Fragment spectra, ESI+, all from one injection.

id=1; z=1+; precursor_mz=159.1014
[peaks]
#1 70.0651 ... 24%
#2 71.0491 ... 20% "C4H7O+ loss of C4H8O2"
#3 81.0698 ... 15% "C6H9+ loss of C2H6O3"
#4 95.0854 ... 41% "C7H11+ loss of CH2O2 + H2O"
#5 97.0647 ... 100% "C6H9O+ loss of C2H6O2"
#6 99.0439 ... 15% "C5H7O2+ loss of C3H8O"
#7 113.0595 ... 24% "C6H9O2+ loss of C2H6O"
#8 113.0707 ... 20%
#9 113.9636 ... 23%
#10 123.0802 ... 14% "C8H11O+ loss of 2 H2O"
#11 131.9740 ... 12%
#12 141.0547 ... 11%
#13 141.0908 ... 62% "C8H13O2+ loss of H2O"
#14 142.0854 ... 13%
Result: Best formula C8H14O3 as [M+H]+; not identified further. Retention 0.5 min.

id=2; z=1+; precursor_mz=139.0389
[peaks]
#1 55.0544 ... 7% "C4H7+ loss of C3O3"
#2 65.0387 ... 24% "C5H5+ loss of C2H2O3"
#3 67.0543 ... 6% "C5H7+ loss of C2O3"
#4 68.9971 ... 8% "C3HO2+ loss of C4H6O"
#5 83.0490 ... 20% "C5H7O+ loss of C2O2"
#6 93.0698 ... 14%
#7 95.0489 ... 8% "C6H7O+ loss of CO2"
#8 97.0647 ... 16%
#9 111.0439 ... 100% "C6H7O2+ loss of CO"
#10 111.9682 ... 7%
#11 116.9724 ... 13%
#12 121.0283 ... 15% "C7H5O2+ loss of H2O"
#13 121.0394 ... 7%
#14 139.0388 ... 46% "C7H7O3+ precursor"
Result: Ion C7H7O3+, likely [M+H]+ of C7H6O3; structure open. Retention 0.1 min.
Candidates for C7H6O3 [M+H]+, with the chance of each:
  COC1=CC(=O)C=CC1=O, p=0.13
  4-methoxycyclohexa-3,5-diene-1,2-dione, COC1=CC(=O)C(=O)C=C1, p=0.09
  3-methoxy-[1,2]benzoquinone, COC1=CC=CC(=O)C1=O, p=0.07
  2-hydroxy-5-methylcyclohexa-2,5-diene-1,4-dione, CC1=CC(=O)C(O)=CC1=O, p=0.05
  4-(hydroxymethyl)cyclohexa-3,5-diene-1,2-dione, O=C1C=CC(CO)=CC1=O, p=0.04
  not listed, p=0.62

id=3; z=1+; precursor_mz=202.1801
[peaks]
#1 57.0701 ... 1%
#2 62.0602 ... 10% "C2H8NO+"
#3 81.0698 ... 1% "C6H9+"
#4 83.0854 ... 1% "C6H11+"
#5 85.0646 ... 2% "C5H9O+"
#6 86.0599 ... 1%
#7 102.0913 ... 30% "C5H12NO+"
#8 103.0945 ... 1%
#9 123.1167 ... 2% "C9H15+ loss of C2H9NO2"
#10 125.0961 ... 1%
#11 146.1175 ... 1% "C7H16NO2+ loss of C4H8"
#12 184.9901 ... 1%
#13 189.0002 ... 1%
#14 202.1799 ... 100% "C11H24NO2+ precursor"
Result: Level 2: 4-Hydroxy-1-(2-hydroxyethyl)-2,2,6,6-tetramethylpiperidine | C11H23NO2 | [M+H]+ | CC1(C)CC(O)CC(C)(C)N1CCO. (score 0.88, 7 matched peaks). Retention 0.4 min.

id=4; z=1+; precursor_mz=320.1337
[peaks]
#1 85.0284 ... 36% "C4H5O2+"
#2 86.0963 ... 5%
#3 89.0598 ... 5% "C4H9O2+"
#4 97.0282 ... 10% "C5H5O2+"
#5 109.0284 ... 51% "C6H5O2+"
#6 113.0598 ... 5% "C6H9O2+"
#7 125.0233 ... 6% "C6H5O3+"
#8 127.0391 ... 10% "C6H7O3+"
#9 141.0545 ... 100% "C7H9O3+"
#10 145.0492 ... 10% "C6H9O4+"
#11 157.0494 ... 13% "C7H9O4+"
#12 201.1115 ... 5% "C10H17O4+"
#13 259.1155 ... 26%
#14 260.1175 ... 5%
Result: Ion C13H22NO8+, likely [M+NH4]+ of C13H18O8; structure open. Retention 0.5 min.
Candidates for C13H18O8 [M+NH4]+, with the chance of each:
  Methoxybenzenediol + O-Hex, COc1cc(O)ccc1OC1OC(CO)C(O)C(O)C1O, p=0.26
  COc1cc(O)cc(OC2OC(CO)C(O)C(O)C2O)c1, p=0.13
  Tachioside, COc1cc(OC2OC(CO)C(O)C(O)C2O)ccc1O, p=0.12
  COc1ccc(O)c(OC2OC(CO)C(O)C(O)C2O)c1, p=0.07
  COc1c(O)cccc1OC1OC(CO)C(O)C(O)C1O, p=0.06
  not listed, p=0.36

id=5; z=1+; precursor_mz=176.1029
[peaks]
#1 70.0651 ... 44% "C4H8N+"
#2 72.0807 ... 28%
#3 84.9596 ... 8%
#4 87.0440 ... 8%
#5 97.0647 ... 9%
#6 113.0708 ... 44% "C5H9N2O+ loss of CH5NO2"
#7 114.0549 ... 8% "C5H8NO2+ loss of CH6N2O"
#8 115.0865 ... 15% "C5H11N2O+ loss of CH3NO2"
#9 116.0705 ... 17% "C5H10NO2+ loss of CH4N2O"
#10 116.1068 ... 16%
#11 130.0863 ... 11%
#12 141.0908 ... 8%
#13 158.1173 ... 8%
#14 159.0762 ... 100% "C6H11N2O3+ loss of NH3"
Result: C6H13N3O3, [M+H]+: Citrulline or an isomer (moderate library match). C(=O)(O)C(N)CCCNC(N)=O. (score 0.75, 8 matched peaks). Retention 0.4 min.

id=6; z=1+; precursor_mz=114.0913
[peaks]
#1 67.0543 ... 2% "C5H7+ loss of CH5NO"
#2 68.0495 ... 3% "C4H6N+ loss of C2H6O"
#3 69.0335 ... 8% "C4H5O+ loss of C2H7N"
#4 69.0699 ... 14% "C5H9+ loss of CH3NO"
#5 71.0492 ... 2% "C4H7O+ loss of C2H5N"
#6 72.9371 ... 5%
#7 79.0542 ... 5% "C6H7+ loss of H2O + NH3"
#8 86.0600 ... 2% "C4H8NO+ loss of C2H4"
#9 87.0440 ... 3%
#10 90.9476 ... 3%
#11 96.0807 ... 4% "C6H10N+ loss of H2O"
#12 97.0284 ... 2%
#13 97.0648 ... 4% "C6H9O+ loss of NH3"
#14 114.0912 ... 100% "C6H12NO+ precursor"
Result: Ion formula C6H12NO+; adduct and structure open. Retention 0.6 min.
Candidates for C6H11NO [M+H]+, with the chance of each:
  Caprolactam, OC1=NCCCCC1, p=0.47
  not listed, p=0.53

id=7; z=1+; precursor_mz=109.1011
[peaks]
#1 53.0389 ... 11% "C4H5+ loss of C4H8"
#2 55.0545 ... 7% "C4H7+ loss of C4H6"
#3 67.0543 ... 100% "C5H7+ loss of C3H6"
#4 67.9349 ... 5%
#5 68.0575 ... 4%
#6 79.0541 ... 16% "C6H7+ loss of C2H6"
#7 80.0575 ... 4%
#8 81.0334 ... 37%
#9 81.0698 ... 46% "C6H9+ loss of C2H4"
#10 82.0651 ... 5%
#11 87.0039 ... 25%
#12 96.0093 ... 5%
#13 107.0852 ... 3%
#14 109.1010 ... 98% "C8H13+ precursor"
Result: Ion formula C8H13+; adduct and structure open. Retention 0.1 min.

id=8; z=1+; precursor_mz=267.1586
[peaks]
#1 73.0284 ... 99% "C3H5O2+"
#2 89.0597 ... 100%
#3 95.0856 ... 42% "C7H11+"
#4 99.0439 ... 63% "C5H7O2+"
#5 109.0647 ... 32% "C7H9O+"
#6 133.0859 ... 46%
#7 136.0620 ... 49%
#8 177.0541 ... 62%
#9 203.0223 ... 71%
#10 209.1169 ... 45% "C12H17O3+ loss of C3H6O"
#11 221.0329 ... 54%
#12 231.1376 ... 33% "C15H19O2+ loss of 2 H2O"
#13 249.1479 ... 45% "C15H21O3+ loss of H2O"
#14 267.1593 ... 45% "C15H23O4+ precursor"
Result: Ion C15H23O4+, likely [M+H]+ of C15H22O4; structure open. Retention 0.5 min.

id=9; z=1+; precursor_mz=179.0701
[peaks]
#1 55.0181 ... 18% "C3H3O+"
#2 73.0283 ... 30% "C3H5O2+"
#3 95.0602 ... 16%
#4 105.0334 ... 100% "C7H5O+ loss of C3H6O2"
#5 119.0491 ... 35% "C8H7O+ loss of C2H4O2"
#6 133.0646 ... 12% "C9H9O+ loss of CH2O2"
#7 133.1008 ... 10%
#8 137.0597 ... 11% "C8H9O2+ loss of C2H2O"
#9 137.0820 ... 93%
#10 147.0438 ... 75% "C9H7O2+ loss of CH4O"
#11 151.0751 ... 11% "C9H11O2+ loss of CO"
#12 155.9746 ... 12%
#13 161.0595 ... 23% "C10H9O2+ loss of H2O"
#14 179.0692 ... 45% "C10H11O3+ precursor"
Result: Ion formula C10H11O3+; adduct and structure open. Retention 0.1 min.

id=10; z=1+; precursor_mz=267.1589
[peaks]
#1 57.0702 ... 39% "C4H9+"
#2 69.0700 ... 28% "C5H9+"
#3 71.0857 ... 35% "C5H11+"
#4 73.0283 ... 100% "C3H5O2+"
#5 81.0699 ... 40% "C6H9+"
#6 83.0855 ... 28% "C6H11+"
#7 89.0596 ... 88%
#8 95.0854 ... 46% "C7H11+"
#9 99.0440 ... 40% "C5H7O2+"
#10 109.1011 ... 43% "C8H13+"
#11 123.1168 ... 25% "C9H15+"
#12 133.0858 ... 46%
#13 209.1164 ... 44% "C12H17O3+ loss of C3H6O"
#14 249.1488 ... 25% "C15H21O3+ loss of H2O"
Result: Ion formula C15H23O4+; adduct and structure open. Retention 0.1 min.

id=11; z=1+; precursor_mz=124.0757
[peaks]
#1 67.0543 ... 1% "C5H7+ loss of C2H3NO"
#2 69.0335 ... 1% "C4H5O+ loss of C3H5N"
#3 79.0542 ... 4% "C6H7+ loss of CH3NO"
#4 80.0494 ... 2% "C5H6N+ loss of C2H4O"
#5 81.0698 ... 2% "C6H9+ loss of HNCO"
#6 83.0491 ... 1% "C5H7O+ loss of C2H3N"
#7 95.0490 ... 5% "C6H7O+ loss of CH3N"
#8 95.0855 ... 1%
#9 96.0444 ... 4% "C5H6NO+ loss of C2H4"
#10 96.0807 ... 1% "C6H10N+ loss of CO"
#11 97.0284 ... 3%
#12 97.0647 ... 4% "C6H9O+ loss of HCN"
#13 111.0231 ... 2%
#14 124.0756 ... 100% "C7H10NO+ precursor"
Result: Ion formula C7H10NO+; adduct and structure open. Retention 0.4 min.

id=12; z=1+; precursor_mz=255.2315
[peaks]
#1 55.0546 ... 43% "C4H7+"
#2 57.0701 ... 86% "C4H9+"
#3 69.0699 ... 100% "C5H9+"
#4 71.0855 ... 68% "C5H11+"
#5 81.0697 ... 64% "C6H9+"
#6 83.0855 ... 86% "C6H11+"
#7 85.1011 ... 36% "C6H13+"
#8 93.0699 ... 43% "C7H9+"
#9 95.0854 ... 65% "C7H11+"
#10 97.1011 ... 90% "C7H13+"
#11 109.1012 ... 37% "C8H13+"
#12 121.1012 ... 50% "C9H13+"
#13 135.1168 ... 43% "C10H15+"
#14 219.2112 ... 48% "C16H27+ loss of 2 H2O"
Result: Ion formula C16H31O2+; adduct and structure open. Retention 0.1 min.

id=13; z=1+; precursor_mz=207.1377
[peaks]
#1 71.0491 ... 33% "C4H7O+"
#2 81.0697 ... 25% "C6H9+"
#3 95.0491 ... 24% "C6H7O+"
#4 95.0854 ... 51% "C7H11+"
#5 107.0854 ... 27% "C8H11+"
#6 109.0647 ... 29% "C7H9O+ loss of C6H10O"
#7 119.0853 ... 25% "C9H11+ loss of C4H8O2"
#8 123.0804 ... 43% "C8H11O+ loss of C5H8O"
#9 137.0960 ... 53% "C9H13O+ loss of C4H6O"
#10 147.1160 ... 24% "C11H15+ loss of C2H4O2"
#11 149.0959 ... 71% "C10H13O+ loss of C3H6O"
#12 161.0592 ... 32%
#13 189.1267 ... 32% "C13H17O+ loss of H2O"
#14 207.1377 ... 100% "C13H19O2+ precursor"
Result: Ion formula C13H19O2+; adduct and structure open. Retention 0.1 min.

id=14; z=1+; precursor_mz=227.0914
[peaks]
#1 93.0699 ... 5% "C7H9+"
#2 100.1120 ... 61%
#3 109.1011 ... 7% "C8H13+"
#4 113.0709 ... 4%
#5 121.0648 ... 10% "C8H9O+"
#6 137.0596 ... 8% "C8H9O2+ loss of C3H6O3"
#7 149.0596 ... 18% "C9H9O2+ loss of C2H6O3"
#8 155.0700 ... 5% "C8H11O3+ loss of C3H4O2"
#9 167.0701 ... 100% "C9H11O3+ loss of C2H4O2"
#10 168.0744 ... 5%
#11 177.0544 ... 39% "C10H9O3+ loss of CH6O2"
#12 209.0790 ... 13%
#13 209.1660 ... 17%
#14 227.0881 ... 9%
Result: Ion C11H15O5+, likely [M+H]+ of C11H14O5; structure open. Retention 0.4 min.

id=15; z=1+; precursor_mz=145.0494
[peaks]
#1 57.0337 ... 17% "C3H5O+ loss of C3H4O3"
#2 60.0445 ... 18%
#3 69.0335 ... 24% "C4H5O+ loss of C2H4O3"
#4 71.0491 ... 28% "C4H7O+ loss of C2H2O3"
#5 83.0127 ... 46% "C4H3O2+ loss of C2H6O2"
#6 85.0283 ... 100% "C4H5O2+ loss of C2H4O2"
#7 99.0439 ... 60% "C5H7O2+ loss of CH2O2"
#8 101.0232 ... 17% "C4H5O3+ loss of C2H4O"
#9 117.0697 ... 17%
#10 118.9674 ... 20%
#11 121.9660 ... 54%
#12 122.0190 ... 42%
#13 127.0388 ... 29% "C6H7O3+ loss of H2O"
#14 145.0496 ... 74% "C6H9O4+ precursor"
Result: Ion formula C6H9O4+; adduct and structure open. Retention 0.1 min.

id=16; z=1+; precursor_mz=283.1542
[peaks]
#1 57.0701 ... 56% "C4H9+"
#2 69.0699 ... 49% "C5H9+"
#3 71.0855 ... 22% "C5H11+"
#4 81.0700 ... 47% "C6H9+"
#5 83.0854 ... 43% "C6H11+"
#6 89.0596 ... 100% "C4H9O2+"
#7 95.0854 ... 44% "C7H11+"
#8 97.1012 ... 39% "C7H13+"
#9 99.0442 ... 40% "C5H7O2+"
#10 107.0491 ... 27% "C7H7O+"
#11 107.0851 ... 15% "C8H11+"
#12 109.1009 ... 31% "C8H13+"
#13 133.0860 ... 44% "C6H13O3+"
#14 265.1430 ... 31% "C15H21O4+ loss of H2O"
Result: Ion formula C15H23O5+; adduct and structure open. Retention 0.2 min.

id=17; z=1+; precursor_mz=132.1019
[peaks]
#1 69.0699 ... 4% "C5H9+ loss of CH5NO2"
#2 70.0651 ... 10% "C4H8N+ loss of C2H6O2"
#3 86.0963 ... 100% "C5H12N+ loss of CH2O2"
#4 87.0996 ... 4%
#5 90.0549 ... 11% "C3H8NO2+ loss of C3H6"
#6 114.0913 ... 4% "C6H12NO+ loss of H2O"
#7 116.0705 ... 6% "C5H10NO2+ loss of CH4"
#8 132.1018 ... 11% "C6H14NO2+ precursor"
Result: Ion formula C6H14NO2+; adduct and structure open. Retention 0.3 min.

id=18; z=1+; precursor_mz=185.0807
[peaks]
#1 69.0699 ... 19% "C5H9+"
#2 113.9636 ... 21%
#3 114.9561 ... 20%
#4 115.9639 ... 16%
#5 116.9717 ... 19%
#6 117.9795 ... 32%
#7 125.0595 ... 35% "C7H9O2+ loss of C2H4O2"
#8 132.9666 ... 25%
#9 153.0181 ... 23%
#10 153.0544 ... 100% "C8H9O3+ loss of CH4O"
#11 154.0622 ... 23% "C8H10O3+•"
#12 157.0494 ... 18% "C7H9O4+ loss of C2H4"
#13 170.0570 ... 34% "C8H10O4+•"
#14 185.0806 ... 49% "C9H13O4+ precursor"
Result: Ion C9H13O4+, likely [M+H]+ of C9H12O4; structure open. Retention 0.1 min.

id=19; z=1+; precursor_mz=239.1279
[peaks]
#1 57.0701 ... 33% "C4H9+"
#2 67.0544 ... 23% "C5H7+"
#3 69.0700 ... 26% "C5H9+"
#4 71.0856 ... 28% "C5H11+"
#5 81.0700 ... 34% "C6H9+"
#6 83.0856 ... 24% "C6H11+"
#7 89.0596 ... 100% "C4H9O2+"
#8 95.0490 ... 23% "C6H7O+"
#9 95.0854 ... 45% "C7H11+"
#10 109.0650 ... 24% "C7H9O+"
#11 109.1011 ... 29% "C8H13+"
#12 133.0857 ... 35% "C6H13O3+"
#13 153.0908 ... 27% "C9H13O2+ loss of C4H6O2"
#14 221.1163 ... 23% "C13H17O3+ loss of H2O"
Result: Ion C13H19O4+, likely [M+H]+ of C13H18O4; structure open. Retention 0.1 min.

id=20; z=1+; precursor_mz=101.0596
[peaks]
#1 55.0181 ... 10% "C3H3O+ loss of C2H6O"
#2 55.0545 ... 100% "C4H7+ loss of CH2O2"
#3 56.0497 ... 19%
#4 57.0337 ... 4%
#5 59.0493 ... 30% "C3H7O+ loss of C2H2O"
#6 59.0606 ... 31%
#7 60.0446 ... 7%
#8 60.0810 ... 7%
#9 72.0443 ... 12%
#10 73.0284 ... 4%
#11 74.0599 ... 7%
#12 83.0238 ... 4%
#13 83.0490 ... 56% "C5H7O+ loss of H2O"
#14 101.0596 ... 39% "C5H9O2+ precursor"
Result: Ion C5H9O2+, likely [M+H]+ of C5H8O2; structure open. Retention 0.1 min.
Candidates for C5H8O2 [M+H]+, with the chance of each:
  5-valerolactone, O=C1CCCCO1, p=0.24
  pent-2-enoic acid, CCC=CC(=O)O, p=0.11
  4-ethyloxetan-2-one, CCC1CC(=O)O1, p=0.03
  Cyclobutanecarboxylic acid, O=C(O)C1CCC1, p=0.03
  not listed, p=0.59

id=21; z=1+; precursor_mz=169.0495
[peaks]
#1 89.0596 ... 13%
#2 109.0284 ... 37% "C6H5O2+ loss of C2H4O2"
#3 109.0647 ... 12%
#4 113.9635 ... 13%
#5 123.0803 ... 16%
#6 126.0311 ... 15% "C6H6O3+•"
#7 128.9506 ... 18%
#8 130.9818 ... 11%
#9 131.9740 ... 9%
#10 141.0545 ... 100% "C7H9O3+ loss of CO"
#11 144.9973 ... 31%
#12 146.9612 ... 24%
#13 151.0754 ... 11%
#14 169.0493 ... 85% "C8H9O4+ precursor"
Result: Ion C8H9O4+, likely [M+H]+ of C8H8O4; structure open. Retention 0.4 min.
Candidates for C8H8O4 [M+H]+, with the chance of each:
  2,6-Dimethoxyquinone, COC1=CC(=O)C=C(OC)C1=O, p=0.09
  2,5-dihydroxy-4-methoxybenzaldehyde, COc1cc(O)c(C=O)cc1O, p=0.05
  not listed, p=0.86

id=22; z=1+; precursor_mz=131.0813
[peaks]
#1 57.0337 ... 7% "C3H5O+ loss of C2H6N2O"
#2 69.0699 ... 6%
#3 85.0283 ... 14% "C4H5O2+ loss of CH6N2"
#4 85.0759 ... 75% "C4H9N2+ loss of CH2O2"
#5 86.0599 ... 24% "C4H8NO+ loss of CH3NO"
#6 87.0439 ... 8% "C4H7O2+ loss of CH4N2"
#7 88.0041 ... 19%
#8 90.0548 ... 42% "C3H8NO2+ loss of C2H3N"
#9 97.0094 ... 17%
#10 103.0541 ... 17%
#11 113.0706 ... 6% "C5H9N2O+ loss of H2O"
#12 114.0548 ... 22% "C5H8NO2+ loss of NH3"
#13 125.9611 ... 6%
#14 131.0812 ... 100% "C5H11N2O2+ precursor"
Result: Ion formula C5H11N2O2+; adduct and structure open. Retention 0.1 min.

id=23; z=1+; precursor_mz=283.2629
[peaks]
#1 55.0546 ... 27% "C4H7+"
#2 57.0702 ... 55% "C4H9+"
#3 69.0700 ... 47% "C5H9+"
#4 71.0855 ... 46% "C5H11+"
#5 81.0699 ... 43% "C6H9+"
#6 83.0854 ... 52% "C6H11+"
#7 89.0596 ... 100%
#8 95.0854 ... 59% "C7H11+"
#9 97.1012 ... 41% "C7H13+"
#10 99.0443 ... 45% "C5H7O2+"
#11 111.1169 ... 30% "C8H15+"
#12 133.0860 ... 53%
#13 247.1323 ... 37%
#14 265.1432 ... 32%
Result: Ion C18H35O2+, likely [M+H]+ of C18H34O2; structure open. Retention 0.1 min.

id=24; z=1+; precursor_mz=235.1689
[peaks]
#1 57.0701 ... 11% "C4H9+"
#2 81.0699 ... 8% "C6H9+"
#3 95.0852 ... 7% "C7H11+"
#4 101.0598 ... 5% "C5H9O2+"
#5 109.0647 ... 4% "C7H9O+"
#6 109.1013 ... 6% "C8H13+"
#7 113.9636 ... 6%
#8 147.1166 ... 4% "C11H15+ loss of C4H8O2"
#9 161.0957 ... 4% "C11H13O+ loss of C4H10O"
#10 179.1066 ... 17% "C11H15O2+ loss of C4H8"
#11 211.9401 ... 5%
#12 217.1217 ... 5%
#13 217.1958 ... 8%
#14 235.1690 ... 100% "C15H23O2+ precursor"
Result: Ion C15H23O2+, likely [M+H]+ of C15H22O2; structure open. Retention 0.1 min.
Candidates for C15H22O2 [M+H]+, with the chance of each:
  3,5-Ditert-butyl-4-hydroxybenzaldehyde, CC(C)(C)c1cc(C=O)cc(C(C)(C)C)c1O, p=0.10
  3,5-Di-tert-butylsalicylaldehyde, CC(C)(C)c1cc(C=O)c(O)c(C(C)(C)C)c1, p=0.10
  3,5-Di-tert-butylbenzoic acid, CC(C)(C)c1cc(C(=O)O)cc(C(C)(C)C)c1, p=0.04
  not listed, p=0.76

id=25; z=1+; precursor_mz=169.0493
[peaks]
#1 72.0444 ... 6%
#2 81.0334 ... 7% "C5H5O+ loss of C3H4O3"
#3 81.0698 ... 8% "C6H9+ loss of C2O4"
#4 95.0854 ... 10%
#5 109.0283 ... 37% "C6H5O2+ loss of C2H4O2"
#6 109.0647 ... 6%
#7 111.0439 ... 8% "C6H7O2+ loss of C2H2O2"
#8 123.0803 ... 7%
#9 126.0310 ... 15% "C6H6O3+•"
#10 141.0544 ... 100% "C7H9O3+ loss of CO"
#11 142.0578 ... 5%
#12 151.0751 ... 5%
#13 154.0259 ... 7%
#14 169.0493 ... 80% "C8H9O4+ precursor"
Result: Ion C8H9O4+, likely [M+H]+ of C8H8O4; structure open. Retention 0.1 min.
Candidates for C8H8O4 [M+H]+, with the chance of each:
  2,6-Dimethoxyquinone, COC1=CC(=O)C=C(OC)C1=O, p=0.30
  2,5-Dimethoxy-1,4-benzoquinone, COC1=CC(=O)C(OC)=CC1=O, p=0.17
  4,5-dimethoxycyclohexa-3,5-diene-1,2-dione, COC1=CC(=O)C(=O)C=C1OC, p=0.09
  3,5-dimethoxycyclohexa-3,5-diene-1,2-dione, COC1=CC(=O)C(=O)C(OC)=C1, p=0.05
  not listed, p=0.39

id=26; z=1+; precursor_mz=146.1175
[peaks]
#1 58.0654 ... 60% "C3H8N+ loss of C4H8O2"
#2 60.0558 ... 9%
#3 72.0443 ... 9% "C3H6NO+ loss of C4H10O"
#4 74.0600 ... 14% "C3H8NO+ loss of C4H8O"
#5 84.0443 ... 10% "C4H6NO+ loss of C3H10O"
#6 84.0807 ... 21% "C5H10N+ loss of C2H6O2"
#7 86.0599 ... 26% "C4H8NO+ loss of C3H8O"
#8 87.0440 ... 100% "C4H7O2+ loss of C3H9N"
#9 100.0756 ... 10% "C5H10NO+ loss of C2H6O"
#10 104.0705 ... 11% "C4H10NO2+ loss of C3H6"
#11 128.0816 ... 8%
#12 130.0498 ... 10%
#13 130.0862 ... 12% "C6H12NO2+ loss of CH4"
#14 146.1172 ... 31% "C7H16NO2+ precursor"
Result: Ion formula C7H16NO2+; adduct and structure open. Retention 0.3 min.

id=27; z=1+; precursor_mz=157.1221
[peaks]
#1 55.0545 ... 51% "C4H7+"
#2 69.0699 ... 100% "C5H9+ loss of C4H8O2"
#3 81.0698 ... 30% "C6H9+ loss of C3H8O2"
#4 83.0491 ... 38% "C5H7O+ loss of C4H10O"
#5 83.0854 ... 70% "C6H11+ loss of C3H6O2"
#6 93.0698 ... 46% "C7H9+ loss of C2H8O2"
#7 97.0647 ... 65% "C6H9O+ loss of C3H8O"
#8 97.1011 ... 39% "C7H13+ loss of C2H4O2"
#9 111.0439 ... 34%
#10 111.0803 ... 53% "C7H11O+ loss of C2H6O"
#11 125.0024 ... 76%
#12 139.0752 ... 49%
#13 139.1116 ... 34% "C9H15O+ loss of H2O"
#14 157.1220 ... 30% "C9H17O2+ precursor"
Result: Ion C9H17O2+, likely [M+H]+ of C9H16O2; structure open. Retention 0.1 min.

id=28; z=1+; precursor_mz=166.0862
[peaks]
#1 84.9596 ... 22%
#2 102.9701 ... 6%
#3 105.0334 ... 7% "C7H5O+ loss of C2H7NO"
#4 107.0490 ... 3%
#5 107.0854 ... 2%
#6 120.0807 ... 100% "C8H10N+ loss of CH2O2"
#7 120.9807 ... 4%
#8 121.0840 ... 6%
#9 123.0440 ... 3%
#10 131.0490 ... 3%
#11 143.0019 ... 3%
#12 143.9970 ... 3%
#13 149.0595 ... 4%
#14 166.0858 ... 11% "C9H12NO2+ precursor"
Result: Ion formula C9H12NO2+; adduct and structure open. Retention 0.4 min.

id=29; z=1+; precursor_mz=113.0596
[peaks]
#1 57.0337 ... 4% "C3H5O+ loss of C3H4O"
#2 67.0543 ... 12% "C5H7+ loss of CH2O2"
#3 69.0335 ... 62% "C4H5O+ loss of C2H4O"
#4 69.0699 ... 4% "C5H9+ loss of CO2"
#5 70.0525 ... 4%
#6 71.0491 ... 6% "C4H7O+ loss of C2H2O"
#7 72.9370 ... 11%
#8 79.0541 ... 4%
#9 86.0599 ... 3%
#10 90.9476 ... 8%
#11 95.0490 ... 7% "C6H7O+ loss of H2O"
#12 95.0854 ... 6%
#13 96.0806 ... 4%
#14 113.0595 ... 100% "C6H9O2+ precursor"
Result: Ion formula C6H9O2+; adduct and structure open. Retention 0.0 min.
Candidates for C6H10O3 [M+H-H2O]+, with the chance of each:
  (Hydroxyethyl)methacrylate, C=C(C)C(=O)OCCO, p=0.14
  not listed, p=0.86

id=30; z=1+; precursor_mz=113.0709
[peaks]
#1 69.0447 ... 42% "C3H5N2+ loss of C2H4O"
#2 70.0480 ... 1%
#3 70.0650 ... 1%
#4 71.9401 ... 2%
#5 95.0602 ... 1%
#6 113.0708 ... 100% "C5H9N2O+ precursor"
Result: Ion C5H9N2O+, likely [M+H]+ of C5H8N2O; structure open. Retention 0.2 min.
Candidates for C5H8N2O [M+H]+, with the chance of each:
  OCCn1ccnc1, p=0.37
  2-pyrazol-1-ylethanol, OCCn1cccn1, p=0.06
  1-(4,5-dihydro-1H-imidazol-5-yl)ethanone, CC(=O)C1CN=CN1, p=0.04
  not listed, p=0.53

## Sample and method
Source given for the study: built environment
Mass spectrometer: Q Exactive
Study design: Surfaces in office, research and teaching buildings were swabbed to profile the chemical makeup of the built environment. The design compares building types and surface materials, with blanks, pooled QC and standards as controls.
Surface location: buildingMap
Extract: 50% ethanol
Method: C18 positive ESI Q Exactive Plus
Setting: office building
Material: plastic surface swab
Data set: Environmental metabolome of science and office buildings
